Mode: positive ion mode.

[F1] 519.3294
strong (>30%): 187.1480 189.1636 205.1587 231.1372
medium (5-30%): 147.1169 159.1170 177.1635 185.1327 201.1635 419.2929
Ion C30H47O7+, likely [M+H]+ of C30H46O7; structure open. Likely class: Prenol lipids. tR 5.2 min.
Fragment ions: 419.2929 = C29H39O2+; 231.1372 = C15H19O2+; 205.1587 = C14H21O+; 201.1635 = C15H21+; 189.1636 = C14H21+; 187.1480 = C14H19+; 185.1327 = C14H17+; 177.1635 = C13H21+; 159.1170 = C12H15+; 147.1169 = C11H15+

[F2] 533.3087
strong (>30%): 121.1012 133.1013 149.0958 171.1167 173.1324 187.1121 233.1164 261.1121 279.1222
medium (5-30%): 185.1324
Ion C30H45O8+, likely [M+H]+ of C30H44O8; structure open. tR 4.8 min.
Fragment ions: 279.1222 = C15H19O5+; 261.1121 = C15H17O4+; 233.1164 = C14H17O3+; 187.1121 = C13H15O+; 185.1324 = C14H17+; 173.1324 = C13H17+; 171.1167 = C13H15+; 149.0958 = C10H13O+; 133.1013 = C10H13+; 121.1012 = C9H13+

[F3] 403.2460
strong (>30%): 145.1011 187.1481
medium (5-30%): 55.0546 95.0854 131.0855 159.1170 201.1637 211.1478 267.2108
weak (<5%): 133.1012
The ion is C24H35O5+. tR 4.7 min.
Fragment ions: 267.2108 = C20H27+; 211.1478 = C16H19+; 201.1637 = C15H21+; 187.1481 = C14H19+; 159.1170 = C12H15+; 145.1011 = C11H13+; 133.1012 = C10H13+; 131.0855 = C10H11+; 95.0854 = C7H11+; 55.0546 = C4H7+

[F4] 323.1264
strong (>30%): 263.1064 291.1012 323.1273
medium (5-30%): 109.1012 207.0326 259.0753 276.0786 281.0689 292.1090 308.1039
The ion is C20H19O4+. tR 4.6 min.
Fragment ions: 323.1273 = C20H19O4+ (precursor); 308.1039 = C19H16O4+•; 292.1090 = C19H16O3+•; 291.1012 = C19H15O3+; 276.0786 = C18H12O3+•; 263.1064 = C18H15O2+; 259.0753 = C18H11O2+; 109.1012 = C8H13+

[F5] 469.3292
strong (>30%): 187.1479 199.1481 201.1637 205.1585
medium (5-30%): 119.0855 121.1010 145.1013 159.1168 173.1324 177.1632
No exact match. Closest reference: arjunic acid, CC1(C)CCC2(C(=O)O)CCC3(C)C(=CCC4C5(C)CC(O)C(O)C(C)(C)C5CCC43C)C2C1O ([M+H-H2O]+ 471.3469), shifted by -2.0157 (-H2). 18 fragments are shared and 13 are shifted. Ion formula C30H45O4+. The link is tentative. tR 5.0 min.
Fragment ions: 205.1585 = C14H21O+; 201.1637 = C15H21+; 199.1481 = C15H19+; 187.1479 = C14H19+; 177.1632 = C13H21+; 173.1324 = C13H17+; 159.1168 = C12H15+; 145.1013 = C11H13+; 121.1010 = C9H13+; 119.0855 = C9H11+

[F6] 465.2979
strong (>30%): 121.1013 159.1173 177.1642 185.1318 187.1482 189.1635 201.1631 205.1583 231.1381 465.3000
The ion is C30H41O4+. tR 5.3 min.
Fragment ions: 465.3000 = C30H41O4+ (precursor); 231.1381 = C15H19O2+; 205.1583 = C14H21O+; 201.1631 = C15H21+; 189.1635 = C14H21+; 187.1482 = C14H19+; 185.1318 = C14H17+; 177.1642 = C13H21+; 159.1173 = C12H15+; 121.1013 = C9H13+

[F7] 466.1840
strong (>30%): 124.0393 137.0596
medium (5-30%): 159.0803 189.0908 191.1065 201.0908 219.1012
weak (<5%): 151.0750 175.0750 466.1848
The ion is C26H28NO7+. tR 4.9 min.
Fragment ions: 466.1848 = C26H28NO7+ (precursor); 219.1012 = C13H15O3+; 201.0908 = C13H13O2+; 191.1065 = C12H15O2+; 189.0908 = C12H13O2+; 175.0750 = C11H11O2+; 159.0803 = C11H11O+; 137.0596 = C8H9O2+; 124.0393 = C6H6NO2+

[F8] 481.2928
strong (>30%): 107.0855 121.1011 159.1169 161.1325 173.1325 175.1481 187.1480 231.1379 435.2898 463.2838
The ion is C30H41O5+. tR 4.8 min.
Fragment ions: 463.2838 = C30H39O4+; 435.2898 = C29H39O3+; 231.1379 = C15H19O2+; 187.1480 = C14H19+; 175.1481 = C13H19+; 173.1325 = C13H17+; 161.1325 = C12H17+; 159.1169 = C12H15+; 121.1011 = C9H13+; 107.0855 = C8H11+

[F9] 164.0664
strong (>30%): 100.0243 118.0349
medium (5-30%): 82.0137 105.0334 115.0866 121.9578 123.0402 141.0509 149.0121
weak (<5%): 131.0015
Unknown. tR 5.4 min.

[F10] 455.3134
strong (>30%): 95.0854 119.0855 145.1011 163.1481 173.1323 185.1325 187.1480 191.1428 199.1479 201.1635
Level 3: related to the [M+H]+ ion of a known compound, C=C(C)C1CCC2(C(=O)O)CCC3(C)C(CCC4C5(C)CCC(=O)C(C)(C)C5C(O)CC43C)C12, with -CH4 (-16.0313 Da). 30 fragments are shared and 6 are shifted. Likely C29H42O4, observed as [M+H]+. Treat the relationship as a lead only. tR 4.7 min.
Fragment ions: 201.1635 = C15H21+; 199.1479 = C15H19+; 187.1480 = C14H19+; 185.1325 = C14H17+; 173.1323 = C13H17+; 163.1481 = C12H19+; 145.1011 = C11H13+; 119.0855 = C9H11+; 95.0854 = C7H11+

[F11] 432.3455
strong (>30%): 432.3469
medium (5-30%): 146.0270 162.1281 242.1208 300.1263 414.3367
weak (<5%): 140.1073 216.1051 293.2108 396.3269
Ion C27H46NO3+, likely [M+H]+ of C27H45NO3; structure open. Likely class: Steroids and steroid derivatives. tR 4.6 min.
Fragment ions: 432.3469 = C27H46NO3+ (precursor); 414.3367 = C27H44NO2+; 396.3269 = C27H42NO+; 293.2108 = C18H29O3+; 162.1281 = C11H16N+; 140.1073 = C8H14NO+
Ranked candidates for C27H45NO3 [M+H]+: CC1CNC2C(C)C3C(CC4C5CCC6CC(O)CCC6(C)C5CCC43C)OC2(O)C1, p=0.06; Peimine, CC1CCC2N(C1)CC1C3CC4C(CC(O)C5CC(O)CCC54C)C3CCC1C2(C)O, p=0.06; none of these, p=0.88

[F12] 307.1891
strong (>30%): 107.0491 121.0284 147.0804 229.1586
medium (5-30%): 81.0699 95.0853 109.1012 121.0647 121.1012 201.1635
The ion is C18H27O4+. tR 5.3 min.
Fragment ions: 229.1586 = C16H21O+; 201.1635 = C15H21+; 147.0804 = C10H11O+; 121.1012 = C9H13+; 121.0647 = C8H9O+; 121.0284 = C7H5O2+; 109.1012 = C8H13+; 107.0491 = C7H7O+; 95.0853 = C7H11+; 81.0699 = C6H9+

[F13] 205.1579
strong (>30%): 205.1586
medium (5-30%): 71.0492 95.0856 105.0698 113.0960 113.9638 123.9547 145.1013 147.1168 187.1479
The ion is C14H21O+. tR 5.4 min.
Fragment ions: 205.1586 = C14H21O+ (precursor); 187.1479 = C14H19+; 147.1168 = C11H15+; 145.1013 = C11H13+; 113.0960 = C7H13O+; 105.0698 = C8H9+; 95.0856 = C7H11+; 71.0492 = C4H7O+

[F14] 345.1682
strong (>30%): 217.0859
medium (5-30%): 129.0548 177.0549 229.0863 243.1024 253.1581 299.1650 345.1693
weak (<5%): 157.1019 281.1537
Ion C20H25O5+, likely [M+H]+ of C20H24O5; structure open. Likely class: Prenol lipids. tR 5.2 min.
Fragment ions: 345.1693 = C20H25O5+ (precursor); 299.1650 = C19H23O3+; 253.1581 = C18H21O+; 243.1024 = C15H15O3+; 229.0863 = C14H13O3+; 217.0859 = C13H13O3+; 177.0549 = C10H9O3+; 157.1019 = C12H13+; 129.0548 = C6H9O3+
Ranked candidates for C20H24O5 [M+H]+: CC(C(=O)O)c1ccc2c(c1)C(=O)CC1C(C)(C(=O)O)CCCC21C (in silico), p=0.19; CC1(C(=O)O)CCCC2(C)C3=C(CCC12)C(=O)C1=C(CC3)C(=O)OC1, p=0.05; none of these, p=0.76

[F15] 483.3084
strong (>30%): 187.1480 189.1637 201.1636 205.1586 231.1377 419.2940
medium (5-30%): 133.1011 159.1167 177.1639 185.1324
The ion is C30H43O5+. Likely class: Prenol lipids. tR 5.2 min.
Fragment ions: 419.2940 = C29H39O2+; 231.1377 = C15H19O2+; 205.1586 = C14H21O+; 201.1636 = C15H21+; 189.1637 = C14H21+; 187.1480 = C14H19+; 185.1324 = C14H17+; 177.1639 = C13H21+; 159.1167 = C12H15+; 133.1011 = C10H13+

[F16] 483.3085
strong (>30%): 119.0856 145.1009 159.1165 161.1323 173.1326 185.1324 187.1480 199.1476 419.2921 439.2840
The ion is C30H43O5+. tR 4.8 min.
Fragment ions: 439.2840 = C28H39O4+; 199.1476 = C15H19+; 187.1480 = C14H19+; 185.1324 = C14H17+; 173.1326 = C13H17+; 161.1323 = C12H17+; 159.1165 = C12H15+; 145.1009 = C11H13+; 119.0856 = C9H11+

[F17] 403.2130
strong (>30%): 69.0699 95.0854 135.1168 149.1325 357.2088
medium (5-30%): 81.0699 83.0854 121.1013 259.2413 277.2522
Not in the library, but it fragments like Imbricatolic Acid (C=C1CCC2C(C)(C(=O)O)CCCC2(C)C1CCC(C)CCO) offset by +79.9568 = +O3S. (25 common, 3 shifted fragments) Formula C20H34O6S, [M+H]+. Treat the relationship as a lead only. tR 5.6 min.
Fragment ions: 357.2088 = C19H33O4S+; 277.2522 = C19H33O+; 259.2413 = C19H31+; 149.1325 = C11H17+; 135.1168 = C10H15+; 121.1013 = C9H13+; 95.0854 = C7H11+; 83.0854 = C6H11+; 81.0699 = C6H9+

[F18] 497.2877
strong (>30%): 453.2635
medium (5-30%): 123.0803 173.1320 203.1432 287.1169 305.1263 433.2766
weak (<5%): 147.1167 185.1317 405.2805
The ion is C30H41O6+. tR 5.1 min.
Fragment ions: 453.2635 = C28H37O5+; 203.1432 = C14H19O+; 185.1317 = C14H17+; 173.1320 = C13H17+; 147.1167 = C11H15+; 123.0803 = C8H11O+

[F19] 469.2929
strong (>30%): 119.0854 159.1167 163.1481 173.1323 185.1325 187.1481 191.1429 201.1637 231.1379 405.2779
The ion is C29H41O5+. tR 5.0 min.
Fragment ions: 405.2779 = C28H37O2+; 231.1379 = C15H19O2+; 201.1637 = C15H21+; 191.1429 = C13H19O+; 187.1481 = C14H19+; 185.1325 = C14H17+; 173.1323 = C13H17+; 163.1481 = C12H19+; 159.1167 = C12H15+; 119.0854 = C9H11+

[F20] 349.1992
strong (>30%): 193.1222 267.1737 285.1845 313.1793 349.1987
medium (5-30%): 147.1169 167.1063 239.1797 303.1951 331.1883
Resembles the [M+H]+ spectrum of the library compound (C=CC1(C)CC(O)C2(CCC3C(C)(C(=O)O)CCCC3(C)C2=O)C1, m/z 335.2217); the precursor differs by +O -H2. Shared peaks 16, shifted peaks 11. That gives C20H28O5 ([M+H]+). The link is tentative. tR 4.5 min.
Fragment ions: 349.1987 = C20H29O5+ (precursor); 313.1793 = C20H25O3+; 303.1951 = C19H27O3+; 285.1845 = C19H25O2+; 267.1737 = C19H23O+; 193.1222 = C12H17O2+; 147.1169 = C11H15+

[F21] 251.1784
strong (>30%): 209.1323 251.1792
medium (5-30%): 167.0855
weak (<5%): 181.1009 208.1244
The ion is C19H23+. tR 5.1 min.
Fragment ions: 251.1792 = C19H23+ (precursor); 209.1323 = C16H17+; 181.1009 = C14H13+; 167.0855 = C13H11+

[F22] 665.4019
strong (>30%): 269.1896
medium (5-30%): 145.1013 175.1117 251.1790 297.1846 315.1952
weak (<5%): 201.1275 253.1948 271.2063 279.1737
The ion is C40H57O8+. tR 4.5 min.
Fragment ions: 315.1952 = C20H27O3+; 297.1846 = C20H25O2+; 269.1896 = C19H25O+; 251.1790 = C19H23+; 175.1117 = C12H15O+; 145.1013 = C11H13+

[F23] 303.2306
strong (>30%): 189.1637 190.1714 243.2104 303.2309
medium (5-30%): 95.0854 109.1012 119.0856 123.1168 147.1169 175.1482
The ion is C20H31O2+. tR 4.8 min.
Fragment ions: 303.2309 = C20H31O2+ (precursor); 243.2104 = C18H27+; 190.1714 = C14H22+•; 189.1637 = C14H21+; 175.1482 = C13H19+; 147.1169 = C11H15+; 123.1168 = C9H15+; 119.0856 = C9H11+; 109.1012 = C8H13+; 95.0854 = C7H11+

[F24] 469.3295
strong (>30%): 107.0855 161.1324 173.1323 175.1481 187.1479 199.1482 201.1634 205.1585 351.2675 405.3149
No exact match. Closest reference: a known compound, C=C(C)C1CCC2(C(=O)O)CCC3(C)C(CCC4C5(C)CCC(=O)C(C)(C)C5C(O)CC43C)C12 ([M+H]+ 471.3469), shifted by -2.0157 (-H2). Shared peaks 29, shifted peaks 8. Formula C30H44O4, [M+H]+. Most simply two fewer hydrogens (one more ring or double bond), position undetermined. The link is tentative. tR 5.6 min.
Fragment ions: 405.3149 = C29H41O+; 205.1585 = C14H21O+; 201.1634 = C15H21+; 199.1482 = C15H19+; 187.1479 = C14H19+; 175.1481 = C13H19+; 173.1323 = C13H17+; 161.1324 = C12H17+; 107.0855 = C8H11+

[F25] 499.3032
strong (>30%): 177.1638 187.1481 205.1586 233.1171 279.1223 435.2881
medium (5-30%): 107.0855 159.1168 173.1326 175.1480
Ion C30H43O6+, likely [M+H]+ of C30H42O6; structure open. tR 4.8 min.
Fragment ions: 435.2881 = C29H39O3+; 279.1223 = C15H19O5+; 233.1171 = C14H17O3+; 205.1586 = C14H21O+; 187.1481 = C14H19+; 177.1638 = C13H21+; 175.1480 = C13H19+; 173.1326 = C13H17+; 159.1168 = C12H15+; 107.0855 = C8H11+

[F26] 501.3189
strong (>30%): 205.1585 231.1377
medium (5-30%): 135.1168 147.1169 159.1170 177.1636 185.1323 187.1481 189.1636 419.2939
The ion is C30H45O6+. Likely class: Prenol lipids. tR 5.2 min.
Fragment ions: 419.2939 = C29H39O2+; 231.1377 = C15H19O2+; 205.1585 = C14H21O+; 189.1636 = C14H21+; 187.1481 = C14H19+; 185.1323 = C14H17+; 177.1636 = C13H21+; 159.1170 = C12H15+; 147.1169 = C11H15+; 135.1168 = C10H15+

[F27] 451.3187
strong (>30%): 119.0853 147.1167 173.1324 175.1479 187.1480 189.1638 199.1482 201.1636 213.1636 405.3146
The ion is C30H43O3+. Likely class: Prenol lipids. tR 5.6 min.
Fragment ions: 405.3146 = C29H41O+; 213.1636 = C16H21+; 201.1636 = C15H21+; 199.1482 = C15H19+; 189.1638 = C14H21+; 187.1480 = C14H19+; 175.1479 = C13H19+; 173.1324 = C13H17+; 147.1167 = C11H15+; 119.0853 = C9H11+

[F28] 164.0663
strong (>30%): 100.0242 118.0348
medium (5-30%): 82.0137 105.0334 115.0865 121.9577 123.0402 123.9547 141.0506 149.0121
Unassigned. tR 5.0 min.

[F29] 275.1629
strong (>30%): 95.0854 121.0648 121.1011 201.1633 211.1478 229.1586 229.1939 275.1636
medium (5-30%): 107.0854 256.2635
The ion is C17H23O3+. tR 5.0 min.
Fragment ions: 275.1636 = C17H23O3+ (precursor); 229.1586 = C16H21O+; 211.1478 = C16H19+; 201.1633 = C15H21+; 121.1011 = C9H13+; 121.0648 = C8H9O+; 107.0854 = C8H11+; 95.0854 = C7H11+
Ranked candidates for C17H22O3 [M+H]+: Podocarpic acid, CC1(C(=O)O)CCCC2(C)c3cc(O)ccc3CCC12, p=0.37; 13-Hydroxy-8,11,13-podocarpatrien-18-oic acid, CC1(C(=O)O)CCCC2(C)c3ccc(O)cc3CCC12, p=0.06; CC12CCC(=O)C=C1CCC1C2=CCCC1(C)C(=O)O, p=0.05; none of these, p=0.52

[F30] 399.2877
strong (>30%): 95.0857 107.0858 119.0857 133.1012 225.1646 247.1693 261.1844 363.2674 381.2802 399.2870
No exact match. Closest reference: 3-Dehydrocholic acid, CC(CCC(=O)O)C1CCC2C3C(O)CC4CC(=O)CCC4(C)C3CC(O)C12C ([M+H-2H2O]+ 371.2581), shifted by +28.0313 (+C2H4). 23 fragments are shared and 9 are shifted. That gives C26H39O3+. The formula is firmer than the structure. tR 5.2 min.
Fragment ions: 399.2870 = C26H39O3+ (precursor); 363.2674 = C26H35O+; 261.1844 = C17H25O2+; 247.1693 = C16H23O2+; 225.1646 = C17H21+; 133.1012 = C10H13+; 119.0857 = C9H11+; 107.0858 = C8H11+; 95.0857 = C7H11+

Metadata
Source: Mandrillus sphinx
Acquired on: Q Exactive
Run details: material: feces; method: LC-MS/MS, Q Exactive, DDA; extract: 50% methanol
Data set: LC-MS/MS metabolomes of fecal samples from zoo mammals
Keywords: Feces
